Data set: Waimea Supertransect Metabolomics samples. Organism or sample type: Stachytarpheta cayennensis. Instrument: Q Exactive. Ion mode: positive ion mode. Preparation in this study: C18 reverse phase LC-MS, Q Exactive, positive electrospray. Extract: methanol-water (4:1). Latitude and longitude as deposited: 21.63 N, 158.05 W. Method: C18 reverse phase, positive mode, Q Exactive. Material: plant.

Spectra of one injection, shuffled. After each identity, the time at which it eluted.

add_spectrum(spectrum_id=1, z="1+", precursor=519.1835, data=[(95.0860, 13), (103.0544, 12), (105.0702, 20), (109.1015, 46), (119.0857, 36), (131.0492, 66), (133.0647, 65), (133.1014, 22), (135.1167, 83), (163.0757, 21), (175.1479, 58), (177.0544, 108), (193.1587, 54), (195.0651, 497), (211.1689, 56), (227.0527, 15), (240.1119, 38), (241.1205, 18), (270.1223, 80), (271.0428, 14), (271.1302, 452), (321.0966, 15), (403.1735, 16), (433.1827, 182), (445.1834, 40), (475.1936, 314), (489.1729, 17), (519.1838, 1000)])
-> Likely formula C24H32O11 ([M+Na]+, ion C24H32NaO11+). (p = 0.96). Retention 206 s.
Peak assignments: 109.1015: C8H13+; 119.0857: C9H11+; 131.0492: C9H7O+; 133.0647: C9H9O+; 133.1014: C10H13+; 135.1167: C10H15+; 163.0757: C10H11O2+; 175.1479: C13H19+; 177.0544: C10H9O3+; 193.1587: C13H21O+; 195.0651: C10H11O4+; 211.1689: C13H23O2+; 270.1223: C15H19NaO3+•; 271.1302: C15H20NaO3+; 433.1827: C21H30NaO8+; 445.1834: C22H30NaO8+; 475.1936: C23H32NaO9+; 519.1838: C24H32NaO11+ precursor

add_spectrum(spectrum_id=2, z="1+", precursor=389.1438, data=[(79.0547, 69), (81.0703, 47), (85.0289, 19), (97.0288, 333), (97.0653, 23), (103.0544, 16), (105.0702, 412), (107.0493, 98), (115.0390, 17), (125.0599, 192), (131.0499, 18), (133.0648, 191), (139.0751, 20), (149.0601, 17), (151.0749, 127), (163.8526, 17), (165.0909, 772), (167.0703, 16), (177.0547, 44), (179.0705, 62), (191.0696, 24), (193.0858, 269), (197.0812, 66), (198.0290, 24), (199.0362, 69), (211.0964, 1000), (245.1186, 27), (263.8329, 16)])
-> Likely formula C17H24O10 ([M+H]+, ion C17H25O10+). (p = 0.86). Retention 202 s.
Peak assignments: 79.0547: C6H7+; 81.0703: C6H9+; 97.0288: C5H5O2+; 105.0702: C8H9+; 107.0493: C7H7O+; 125.0599: C7H9O2+; 133.0648: C9H9O+; 151.0749: C9H11O2+; 165.0909: C10H13O2+; 177.0547: C10H9O3+; 179.0705: C10H11O3+; 193.0858: C11H13O3+; 197.0812: C10H13O4+; 211.0964: C11H15O4+

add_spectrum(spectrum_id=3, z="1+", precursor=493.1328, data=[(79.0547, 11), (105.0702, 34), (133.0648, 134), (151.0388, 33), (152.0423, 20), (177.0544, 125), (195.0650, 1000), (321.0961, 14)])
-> Composition C23H25O12+; not identified further. (p = 0.94). Retention 207 s.
Peak assignments: 133.0648: C9H9O+; 177.0544: C10H9O3+; 195.0650: C10H11O4+

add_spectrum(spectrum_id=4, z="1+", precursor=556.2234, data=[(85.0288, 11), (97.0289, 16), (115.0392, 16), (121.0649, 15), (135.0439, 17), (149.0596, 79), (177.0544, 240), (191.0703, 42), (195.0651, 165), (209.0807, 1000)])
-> Likely formula C22H34O15 ([M+NH4]+, ion C22H38NO15+). Likely class: Prenol lipids. (p = 0.98). Retention 170 s.
Peak assignments: 149.0596: C9H9O2+; 177.0544: C10H9O3+; 191.0703: C11H11O3+; 195.0651: C10H11O4+; 209.0807: C11H13O4+

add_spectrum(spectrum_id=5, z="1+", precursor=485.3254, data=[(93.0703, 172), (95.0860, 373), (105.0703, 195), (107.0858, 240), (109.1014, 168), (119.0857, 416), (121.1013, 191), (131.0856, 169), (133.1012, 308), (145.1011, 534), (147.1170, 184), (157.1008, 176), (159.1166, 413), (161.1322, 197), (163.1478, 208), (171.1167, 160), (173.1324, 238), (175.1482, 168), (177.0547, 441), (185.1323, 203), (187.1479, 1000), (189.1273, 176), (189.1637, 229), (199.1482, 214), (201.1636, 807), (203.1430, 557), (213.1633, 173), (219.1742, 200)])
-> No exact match. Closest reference: ilexgeninA, CC1CCC2(C(=O)O)CCC3(C)C(=CCC4C5(C)CCC(O)C(C)(C(=O)O)C5CCC43C)C2C1(C)O ([M+H]+ 503.3367), shifted by -18.0106 (-H2O). (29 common, 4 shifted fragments) That gives C30H45O5+. The formula is firmer than the structure. Retention 221 s.
Peak assignments: 93.0703: C7H9+; 95.0860: C7H11+; 105.0703: C8H9+; 107.0858: C8H11+; 109.1014: C8H13+; 119.0857: C9H11+; 121.1013: C9H13+; 131.0856: C10H11+; 133.1012: C10H13+; 145.1011: C11H13+; 147.1170: C11H15+; 157.1008: C12H13+; 159.1166: C12H15+; 161.1322: C12H17+; 163.1478: C12H19+; 171.1167: C13H15+; 173.1324: C13H17+; 175.1482: C13H19+; 185.1323: C14H17+; 187.1479: C14H19+; 189.1637: C14H21+; 199.1482: C15H19+; 201.1636: C15H21+; 203.1430: C14H19O+; 213.1633: C16H21+; 219.1742: C15H23O+

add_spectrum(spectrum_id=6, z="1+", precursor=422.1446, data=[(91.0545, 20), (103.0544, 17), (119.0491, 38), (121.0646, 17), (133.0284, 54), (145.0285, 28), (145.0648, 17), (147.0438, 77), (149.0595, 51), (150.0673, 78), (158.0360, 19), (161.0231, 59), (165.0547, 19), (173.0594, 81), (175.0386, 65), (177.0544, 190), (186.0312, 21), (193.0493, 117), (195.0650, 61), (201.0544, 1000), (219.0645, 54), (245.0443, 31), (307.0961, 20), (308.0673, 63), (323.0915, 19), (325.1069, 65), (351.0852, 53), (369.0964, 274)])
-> Likely formula C20H20O9 ([M+NH4]+, ion C20H24NO9+). (p = 0.99). Retention 217 s.
Structure candidates for C20H20O9 [M+NH4]+, most likely first: COc1cc(C(O)C(Oc2ccc(C=CC(=O)O)cc2OC)C(=O)O)ccc1O (in silico) 22%; not listed 78%
Peak assignments: 133.0284: C8H5O2+; 147.0438: C9H7O2+; 149.0595: C9H9O2+; 161.0231: C9H5O3+; 173.0594: C11H9O2+; 175.0386: C10H7O3+; 177.0544: C10H9O3+; 193.0493: C10H9O4+; 195.0650: C10H11O4+; 201.0544: C12H9O3+; 219.0645: C12H11O4+; 325.1069: C19H17O5+; 369.0964: C20H17O7+

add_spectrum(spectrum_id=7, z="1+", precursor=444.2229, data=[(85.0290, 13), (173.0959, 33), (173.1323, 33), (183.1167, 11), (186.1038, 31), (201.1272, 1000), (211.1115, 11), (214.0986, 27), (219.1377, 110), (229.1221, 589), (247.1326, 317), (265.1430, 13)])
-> Likely formula C21H30O9 ([M+NH4]+, ion C21H34NO9+). (p = 0.99). Retention 177 s.
Peak assignments: 201.1272: C14H17O+; 219.1377: C14H19O2+; 229.1221: C15H17O2+; 247.1326: C15H19O3+

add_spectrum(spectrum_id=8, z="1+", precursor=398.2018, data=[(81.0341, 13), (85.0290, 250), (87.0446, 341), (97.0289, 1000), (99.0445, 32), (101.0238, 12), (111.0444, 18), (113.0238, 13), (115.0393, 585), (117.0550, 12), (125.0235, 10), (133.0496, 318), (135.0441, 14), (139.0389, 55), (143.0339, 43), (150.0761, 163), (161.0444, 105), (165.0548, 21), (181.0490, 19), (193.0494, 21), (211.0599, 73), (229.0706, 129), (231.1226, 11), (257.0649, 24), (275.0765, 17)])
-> Likely formula C16H28O10 ([M+NH4]+, ion C16H32NO10+). (p = 0.94). Retention 192 s.
Peak assignments: 85.0290: C4H5O2+; 87.0446: C4H7O2+; 97.0289: C5H5O2+; 115.0393: C5H7O3+; 133.0496: C5H9O4+; 139.0389: C7H7O3+; 143.0339: C6H7O4+; 150.0761: C5H12NO4+; 161.0444: C6H9O5+; 211.0599: C10H11O5+

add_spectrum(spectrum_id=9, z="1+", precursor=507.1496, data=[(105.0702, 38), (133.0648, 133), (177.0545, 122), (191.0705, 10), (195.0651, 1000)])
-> Tentative composition C24H27O12+. (p = 0.85). Retention 199 s.
Peak assignments: 133.0648: C9H9O+; 177.0545: C10H9O3+; 195.0651: C10H11O4+

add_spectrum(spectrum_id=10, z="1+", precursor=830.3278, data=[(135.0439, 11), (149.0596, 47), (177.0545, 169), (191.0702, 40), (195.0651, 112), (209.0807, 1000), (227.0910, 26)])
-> Likely formula C17H26O11 ([2M+NH4]+, ion C34H56NO22+). Likely class: Prenol lipids. This ion alone may not settle the call. (p = 0.91). Retention 170 s.
Peak assignments: 149.0596: C9H9O2+; 177.0545: C10H9O3+; 191.0702: C11H11O3+; 195.0651: C10H11O4+; 209.0807: C11H13O4+

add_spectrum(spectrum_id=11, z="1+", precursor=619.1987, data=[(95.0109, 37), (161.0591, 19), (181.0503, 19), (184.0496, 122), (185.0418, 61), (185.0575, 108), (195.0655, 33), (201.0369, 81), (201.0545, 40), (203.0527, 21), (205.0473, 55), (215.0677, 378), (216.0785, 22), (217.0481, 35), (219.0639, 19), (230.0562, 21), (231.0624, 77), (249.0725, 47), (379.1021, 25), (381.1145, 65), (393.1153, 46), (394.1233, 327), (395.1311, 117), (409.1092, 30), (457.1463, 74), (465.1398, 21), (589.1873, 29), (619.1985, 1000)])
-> Likely formula C28H36O14 ([M+Na]+, ion C28H36NaO14+). (p = 0.97). Retention 204 s.
Structure candidates for C28H36O14 [M+Na]+, most likely first: COc1cc(C(=O)C(CO)Oc2c(OC)cc(C=CCOC3OC(CO)C(O)C(O)C3O)cc2OC)cc(OC)c1O (in silico) 13%; not listed 87%
Peak assignments: 95.0109: C3H4NaO2+; 161.0591: C10H9O2+; 181.0503: C9H9O4+; 184.0496: C10H9NaO2+•; 185.0418: C6H10NaO5+; 185.0575: C10H10NaO2+; 195.0655: C10H11O4+; 201.0369: C6H10NaO6+; 201.0545: C12H9O3+; 203.0527: C6H12NaO6+; 205.0473: C9H10NaO4+; 215.0677: C11H12NaO3+; 217.0481: C10H10NaO4+; 219.0639: C10H12NaO4+; 231.0624: C11H12NaO4+; 379.1021: C18H19O9+; 393.1153: C17H22NaO9+; 394.1233: C17H23NaO9+•; 395.1311: C17H24NaO9+; 457.1463: C22H26NaO9+; 465.1398: C22H25O11+; 619.1985: C28H36NaO14+ precursor

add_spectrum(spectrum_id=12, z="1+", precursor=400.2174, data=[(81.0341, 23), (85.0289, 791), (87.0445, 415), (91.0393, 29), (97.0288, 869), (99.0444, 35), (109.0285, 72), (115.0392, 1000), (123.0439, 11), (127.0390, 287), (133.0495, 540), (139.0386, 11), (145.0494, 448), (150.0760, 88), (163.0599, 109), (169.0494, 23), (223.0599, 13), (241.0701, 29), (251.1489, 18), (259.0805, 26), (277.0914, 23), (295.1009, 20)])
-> Likely formula C16H30O10 ([M+NH4]+, ion C16H34NO10+). Likely class: Fatty Acyls. (p = 0.99). Retention 182 s.
Structure candidates for C16H30O10 [M+NH4]+, most likely first: CC(C)CCOC1OC(COC2OCC(O)C(O)C2O)C(O)C(O)C1O 13%; CCCCCOC1OC(COC2OCC(O)C(O)C2O)C(O)C(O)C1O (in silico) 7%; not listed 80%
Peak assignments: 85.0289: C4H5O2+; 87.0445: C4H7O2+; 97.0288: C5H5O2+; 109.0285: C6H5O2+; 115.0392: C5H7O3+; 127.0390: C6H7O3+; 133.0495: C5H9O4+; 145.0494: C6H9O4+; 150.0760: C5H12NO4+; 163.0599: C6H11O5+

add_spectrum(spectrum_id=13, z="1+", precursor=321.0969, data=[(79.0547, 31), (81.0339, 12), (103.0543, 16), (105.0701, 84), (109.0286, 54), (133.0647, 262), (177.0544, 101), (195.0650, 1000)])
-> Composition C16H17O7+; not identified further. (p = 0.99). Retention 198 s.
Structure candidates for C16H20O9 [M+H-2H2O]+, most likely first: Gentiopicroside, C=CC1C2=CCOC(=O)C2=COC1OC1OC(CO)C(O)C(O)C1O 30%; not listed 70%
Peak assignments: 105.0701: C8H9+; 109.0286: C6H5O2+; 133.0647: C9H9O+; 177.0544: C10H9O3+; 195.0650: C10H11O4+

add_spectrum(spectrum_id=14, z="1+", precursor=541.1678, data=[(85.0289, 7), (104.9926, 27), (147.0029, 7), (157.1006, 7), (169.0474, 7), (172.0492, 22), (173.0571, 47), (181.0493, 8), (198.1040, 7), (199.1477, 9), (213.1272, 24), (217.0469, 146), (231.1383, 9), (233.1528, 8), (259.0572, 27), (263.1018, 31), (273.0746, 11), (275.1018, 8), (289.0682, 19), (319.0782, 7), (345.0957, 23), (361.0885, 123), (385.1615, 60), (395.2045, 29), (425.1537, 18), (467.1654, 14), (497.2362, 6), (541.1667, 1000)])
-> Likely formula C26H30O11 ([M+Na]+, ion C26H30NaO11+). (p = 0.91). Retention 206 s.
Peak assignments: 85.0289: C4H5O2+; 157.1006: C12H13+; 169.0474: C6H10NaO4+; 172.0492: C9H9NaO2+•; 173.0571: C9H10NaO2+; 181.0493: C9H9O4+; 199.1477: C15H19+; 213.1272: C15H17O+; 217.0469: C10H10NaO4+; 231.1383: C15H19O2+; 259.0572: C12H12NaO5+; 273.0746: C13H14NaO5+; 289.0682: C13H14NaO6+; 319.0782: C14H16NaO7+; 345.0957: C16H18NaO7+; 385.1615: C20H26NaO6+; 541.1667: C26H30NaO11+ precursor

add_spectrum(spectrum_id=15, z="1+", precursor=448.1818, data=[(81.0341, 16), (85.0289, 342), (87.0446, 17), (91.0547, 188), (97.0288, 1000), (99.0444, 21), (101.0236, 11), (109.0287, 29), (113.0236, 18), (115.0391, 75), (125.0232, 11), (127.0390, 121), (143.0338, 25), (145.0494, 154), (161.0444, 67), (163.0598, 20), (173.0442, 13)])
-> Likely formula C19H26O11 ([M+NH4]+, ion C19H30NO11+). (p = 0.99). Retention 176 s.
Peak assignments: 85.0289: C4H5O2+; 91.0547: C7H7+; 97.0288: C5H5O2+; 115.0391: C5H7O3+; 127.0390: C6H7O3+; 145.0494: C6H9O4+; 161.0444: C6H9O5+

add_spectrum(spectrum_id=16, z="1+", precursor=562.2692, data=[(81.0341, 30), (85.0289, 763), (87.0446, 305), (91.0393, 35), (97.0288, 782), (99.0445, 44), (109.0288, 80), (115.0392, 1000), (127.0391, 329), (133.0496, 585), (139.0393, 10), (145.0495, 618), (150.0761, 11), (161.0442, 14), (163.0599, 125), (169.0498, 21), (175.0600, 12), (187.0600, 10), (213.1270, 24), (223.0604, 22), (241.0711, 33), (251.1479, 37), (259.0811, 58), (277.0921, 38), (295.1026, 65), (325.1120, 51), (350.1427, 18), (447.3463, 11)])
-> Likely formula C22H40O15 ([M+NH4]+, ion C22H44NO15+). (p = 0.99). Retention 174 s.
Peak assignments: 85.0289: C4H5O2+; 87.0446: C4H7O2+; 97.0288: C5H5O2+; 99.0445: C5H7O2+; 109.0288: C6H5O2+; 115.0392: C5H7O3+; 127.0391: C6H7O3+; 133.0496: C5H9O4+; 145.0495: C6H9O4+; 163.0599: C6H11O5+; 259.0811: C11H15O7+; 295.1026: C11H19O9+

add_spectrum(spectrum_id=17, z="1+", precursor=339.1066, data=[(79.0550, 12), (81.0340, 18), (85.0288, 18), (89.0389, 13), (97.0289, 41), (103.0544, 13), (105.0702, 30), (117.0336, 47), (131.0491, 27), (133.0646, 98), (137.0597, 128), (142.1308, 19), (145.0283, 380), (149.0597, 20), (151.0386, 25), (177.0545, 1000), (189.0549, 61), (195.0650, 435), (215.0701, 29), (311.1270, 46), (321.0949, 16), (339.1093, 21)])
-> Composition C16H19O8+; not identified further. (p = 1.00). Retention 216 s.
Peak assignments: 97.0289: C5H5O2+; 117.0336: C8H5O+; 133.0646: C9H9O+; 137.0597: C8H9O2+; 145.0283: C9H5O2+; 177.0545: C10H9O3+; 189.0549: C11H9O3+; 195.0650: C10H11O4+; 339.1093: C16H19O8+ precursor

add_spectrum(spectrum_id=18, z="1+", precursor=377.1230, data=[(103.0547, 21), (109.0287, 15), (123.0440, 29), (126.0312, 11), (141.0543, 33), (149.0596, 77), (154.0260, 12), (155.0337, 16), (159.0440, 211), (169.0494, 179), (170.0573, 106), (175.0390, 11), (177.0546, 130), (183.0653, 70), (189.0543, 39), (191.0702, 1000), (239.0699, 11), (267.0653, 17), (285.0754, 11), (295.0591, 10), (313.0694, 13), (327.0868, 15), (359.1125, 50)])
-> Likely formula C19H20O8 ([M+H]+, ion C19H21O8+). (p = 0.86). Retention 184 s.
Structure candidates for C19H20O8 [M+H]+, most likely first: COC1=CC(=O)C(OC)=C(CCCC2=C(OC)C(=O)C=C(OC)C2=O)C1=O 8%; COC1=CC(=O)C(C2COc3c(cc(O)c(OC)c3OC)C2)=C(OC)C1=O (in silico) 6%; not listed 86%
Peak assignments: 149.0596: C9H9O2+; 159.0440: C10H7O2+; 169.0494: C8H9O4+; 170.0573: C8H10O4+•; 177.0546: C10H9O3+; 183.0653: C9H11O4+; 191.0702: C11H11O3+; 359.1125: C19H19O7+

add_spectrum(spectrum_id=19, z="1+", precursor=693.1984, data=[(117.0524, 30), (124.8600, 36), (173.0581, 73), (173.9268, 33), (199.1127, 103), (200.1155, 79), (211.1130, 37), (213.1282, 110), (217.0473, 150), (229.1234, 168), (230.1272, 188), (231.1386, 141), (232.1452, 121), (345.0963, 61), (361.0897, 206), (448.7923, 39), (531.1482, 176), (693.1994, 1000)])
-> Likely formula C30H38O17 ([M+Na]+, ion C30H38NaO17+). (p = 0.96). Retention 172 s.
Peak assignments: 173.0581: C9H10NaO2+; 199.1127: C14H15O+; 211.1130: C15H15O+; 213.1282: C15H17O+; 217.0473: C10H10NaO4+; 229.1234: C15H17O2+; 230.1272: C13H19NaO2+•; 231.1386: C15H19O2+; 232.1452: C15H20O2+•; 345.0963: C18H17O7+; 361.0897: C16H18NaO8+; 531.1482: C24H28NaO12+; 693.1994: C30H38NaO17+ precursor

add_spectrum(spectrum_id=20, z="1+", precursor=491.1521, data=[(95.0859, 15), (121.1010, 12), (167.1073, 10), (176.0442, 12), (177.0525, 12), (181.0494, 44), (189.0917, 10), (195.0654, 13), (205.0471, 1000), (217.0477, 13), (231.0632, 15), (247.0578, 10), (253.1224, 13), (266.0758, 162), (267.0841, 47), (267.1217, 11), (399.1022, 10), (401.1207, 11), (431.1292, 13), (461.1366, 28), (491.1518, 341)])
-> Likely formula C22H28O11 ([M+Na]+, ion C22H28NaO11+). (p = 0.97). Retention 187 s.
Structure candidates for C22H28O11 [M+Na]+, most likely first: COc1cc(C(=O)C(CO)Oc2c(OC)cc(C(O)C(O)CO)cc2OC)cc(OC)c1O (in silico) 19%; not listed 81%
Peak assignments: 181.0494: C9H9O4+; 205.0471: C9H10NaO4+; 266.0758: C11H15NaO6+•; 267.0841: C11H16NaO6+; 491.1518: C22H28NaO11+ precursor
